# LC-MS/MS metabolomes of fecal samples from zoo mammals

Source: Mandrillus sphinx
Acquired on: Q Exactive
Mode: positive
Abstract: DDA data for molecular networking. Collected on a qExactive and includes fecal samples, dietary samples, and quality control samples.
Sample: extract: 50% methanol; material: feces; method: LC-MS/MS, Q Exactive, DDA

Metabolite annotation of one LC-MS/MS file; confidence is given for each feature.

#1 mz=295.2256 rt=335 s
67.0543 27 C5H7+
81.0699 37 C6H9+
83.0855 23 C6H11+
93.0698 26 C7H9+
95.0854 27 C7H11+
107.0855 24 C8H11+
109.1011 15 C8H13+
121.1011 100 C9H13+
132.0807 24
133.1010 22 C10H13+
135.1167 76 C10H15+
137.0596 28 C8H9O2+
147.1167 31 C11H15+
149.1325 24 C11H17+
151.1117 36 C10H15O+
161.1323 16 C12H17+
163.1116 17 C11H15O+
165.1274 16 C11H17O+
241.1948 19 C18H25+ (3 H2O lost)
259.2053 24 C18H27O+ (2 H2O lost)
277.2158 92 C18H29O2+ (H2O lost)
295.2256 15 C18H31O3+ precursor
Assignment: The ion is C18H31O3+.

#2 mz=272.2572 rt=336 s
57.0703 3 C4H9+
58.0654 4 C3H8N+
71.0857 1
81.0697 2 C6H9+
95.0856 2 C7H11+
100.0756 31 C5H10NO+
104.0706 10 C4H10NO2+
109.1011 2 C8H13+
113.0711 8
129.0544 2
147.1166 3 C11H15+
149.1325 2 C11H17+
161.1326 1
173.1322 2
199.1488 1
230.2478 3 C14H32NO+ (C2H2O lost)
231.0556 4
231.2513 1
232.0136 2
254.2475 17 C16H32NO+ (H2O lost)
255.2101 3
272.2581 100 C16H34NO2+ precursor
Assignment: Likely formula C16H33NO2 ([M+H]+, ion C16H34NO2+).

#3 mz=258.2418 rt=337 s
56.0499 4 C3H6N+
57.0702 11 C4H9+
58.0654 11 C3H8N+
69.0700 4 C5H9+
71.0856 5 C5H11+
72.0808 30 C4H10N+
73.0284 6 C3H5O2+
74.0601 7 C3H8NO+
86.0600 14 C4H8NO+
88.0757 16 C4H10NO+
90.0550 5 C3H8NO2+
118.0862 51 C5H12NO2+
147.1168 5
149.0122 7
161.1326 4
177.0068 7
198.2218 4 C13H28N+ (C2H4O2 lost)
210.2218 9 C14H28N+ (CH4O2 lost)
212.2370 17 C14H30N+ (CH2O2 lost)
228.2321 22 C14H30NO+ (CH2O lost)
240.2321 20 C15H30NO+ (H2O lost)
258.2429 100 C15H32NO2+ precursor
Assignment: The ion is C15H32NO2+.

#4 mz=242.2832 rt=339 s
57.0702 13 C4H9+
71.0856 17 C5H11+
130.1590 12 C8H20N+
242.2839 100 C16H36N+ precursor
Assignment: The ion is C16H36N+. Likely class: Organonitrogen compounds.

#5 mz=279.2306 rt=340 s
57.0702 39 C4H9+
67.0544 69 C5H7+
69.0700 21 C5H9+
81.0699 100 C6H9+
83.0857 15 C6H11+
85.1011 41 C6H13+
93.0699 27 C7H9+
95.0855 95 C7H11+
97.1011 12 C7H13+
107.0854 21 C8H11+
109.1011 61 C8H13+
113.0960 58 C7H13O+
121.1012 28 C9H13+
123.1167 43 C9H15+
127.1116 16 C8H15O+
133.1011 29 C10H13+
135.1166 32 C10H15+
137.1323 19 C10H17+
149.0234 16
149.1326 18 C11H17+
261.2208 20 C18H29O+ (H2O lost)
279.2314 64 C18H31O2+ precursor
Assignment: The ion is C18H31O2+.

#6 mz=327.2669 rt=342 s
81.0699 4 C6H9+
95.0855 5 C7H11+
107.0855 10 C8H11+
109.1012 5 C8H13+
119.0855 4 C9H11+
121.1012 7 C9H13+
133.1014 5 C10H13+
135.1167 3
145.1011 5 C11H13+
147.1168 15 C11H15+
149.1324 11 C11H17+
159.1169 7 C12H15+
161.1324 15 C12H17+
163.1480 7 C12H19+
175.1478 5 C13H19+
199.1482 8 C15H19+
201.1636 16 C15H21+
213.1635 8 C16H21+
215.1793 100 C16H23+
227.1789 4 C17H23+
309.2572 41 C23H33+ (H2O lost)
327.2677 62 C23H35O+ precursor
Assignment: The ion is C23H35O+. Likely class: Steroids and steroid derivatives.

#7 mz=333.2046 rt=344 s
95.0854 10 C7H11+
107.0856 9 C8H11+
109.1014 8 C8H13+
115.0865 10
121.1016 10 C9H13+
133.1011 8 C10H13+
135.0801 9 C9H11O+
135.1169 29 C10H15+
147.0800 9 C10H11O+
147.1167 8 C11H15+
149.1325 51 C11H17+
153.0906 10 C9H13O2+
159.1170 8 C12H15+
179.1065 8 C11H15O2+
205.1223 11 C13H17O2+
241.1947 20 C18H25+ (C2H4O4 lost)
269.1896 61 C19H25O+ (CH2O2 + H2O lost)
287.2002 100 C19H27O2+ (CH2O2 lost)
289.1800 13 C18H25O3+ (C2H4O lost)
297.1849 49 C20H25O2+ (2 H2O lost)
315.1953 65 C20H27O3+ (H2O lost)
333.2050 47 C20H29O4+ precursor
Assignment: Likely formula C20H28O4 ([M+H]+, ion C20H29O4+).
Ranked candidates for C20H28O4 [M+H]+: pinusolidic acid, C=C1CCC2C(C)(C(=O)O)CCCC2(C)C1CCC1=CCOC1=O: 0.21; CC1CCC2C3(C)CCCC2(OC3=O)C1(C)CCC1=CC(=O)OC1: 0.07; not listed: 0.72

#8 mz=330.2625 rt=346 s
57.0701 2
73.0284 56 C3H5O2+
81.0700 2
95.0855 3
109.1011 4 C8H13+
116.0706 7 C5H10NO2+
130.0862 3
153.0914 3
167.1066 3
212.2368 10 C14H30N+
239.1795 3
258.2425 17 C15H32NO2+ (C3H4O2 lost)
275.2000 6
276.2043 3
284.2581 79 C17H34NO2+ (CH2O2 lost)
293.2109 13
294.2143 7
294.2790 3
330.2635 100 C18H36NO4+ precursor
Assignment: Likely formula C18H35NO4 ([M+H]+, ion C18H36NO4+).

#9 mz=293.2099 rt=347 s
67.0544 46 C5H7+
69.0700 22 C5H9+
71.0492 21 C4H7O+
79.0542 21 C6H7+
81.0699 71 C6H9+
93.0699 36 C7H9+
95.0855 69 C7H11+
107.0855 34 C8H11+
109.1012 53 C8H13+
119.0856 16 C9H11+
121.1011 62 C9H13+
123.1169 18 C9H15+
131.0855 16 C10H11+
133.1010 34 C10H13+
135.1168 27 C10H15+
147.1169 29 C11H15+
153.0909 29 C9H13O2+
167.1066 25 C10H15O2+
247.2057 18 C17H27O+ (CH2O2 lost)
265.2160 19 C17H29O2+ (CO lost)
275.2003 25 C18H27O2+ (H2O lost)
293.2106 100 C18H29O3+ precursor
Assignment: The ion is C18H29O3+.

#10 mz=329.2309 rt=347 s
67.0541 4
81.0699 7 C6H9+
95.0855 9 C7H11+
107.0853 5 C8H11+
109.1013 7 C8H13+
121.1011 10 C9H13+
123.1168 4
125.0960 4
131.0857 3
133.1011 6 C10H13+
135.1165 4
139.1117 5 C9H15O+
145.1011 3
147.1168 5 C11H15+
153.0913 10 C9H13O2+
167.1067 10 C10H15O2+
229.1947 6 C17H25+
247.2056 8 C17H27O+ (CH6O4 lost)
257.1891 6 C18H25O+ (H8O4 lost)
265.2158 13 C17H29O2+ (CH2O2 + H2O lost)
275.2003 37 C18H27O2+ (3 H2O lost)
293.2107 100 C18H29O3+ (2 H2O lost)
Assignment: The ion is C18H33O5+. Likely class: Fatty Acyls.

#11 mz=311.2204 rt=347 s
67.0544 16 C5H7+
81.0699 31 C6H9+
93.0698 13 C7H9+
95.0854 31 C7H11+
97.1012 10 C7H13+
107.0855 15 C8H11+
109.1012 27 C8H13+
121.1011 31 C9H13+
123.1166 11 C9H15+
131.0856 10 C10H11+
133.1011 18 C10H13+
135.1169 13 C10H15+
139.1116 12 C9H15O+
147.1168 17 C11H15+
153.0909 21 C9H13O2+
167.1066 20 C10H15O2+
229.1949 15 C17H25+ (CH6O4 lost)
247.2055 18 C17H27O+ (CH2O2 + H2O lost)
257.1896 9 C18H25O+ (3 H2O lost)
265.2159 18 C17H29O2+ (CH2O2 lost)
275.2001 43 C18H27O2+ (2 H2O lost)
293.2106 100 C18H29O3+ (H2O lost)
Assignment: The ion is C18H31O4+.

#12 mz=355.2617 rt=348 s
81.0698 8 C6H9+
93.0697 8 C7H9+
95.0855 10 C7H11+
105.0697 8 C8H9+
107.0854 14 C8H11+
109.1012 9 C8H13+
119.0856 9 C9H11+
121.1011 10 C9H13+
133.1010 10 C10H13+
135.1168 10 C10H15+
145.1009 10 C11H13+
147.1168 8 C11H15+
159.1169 12 C12H15+
161.1324 9 C12H17+
199.1477 8 C15H19+
201.1636 8 C15H21+
213.1634 12 C16H21+
217.0494 18
227.1790 11 C17H23+
295.2416 19 C22H31+ (C2H4O2 lost)
337.2519 14 C24H33O+ (H2O lost)
355.2627 100 C24H35O2+ precursor
Assignment: The ion is C24H35O2+. Possibly formed in the source.
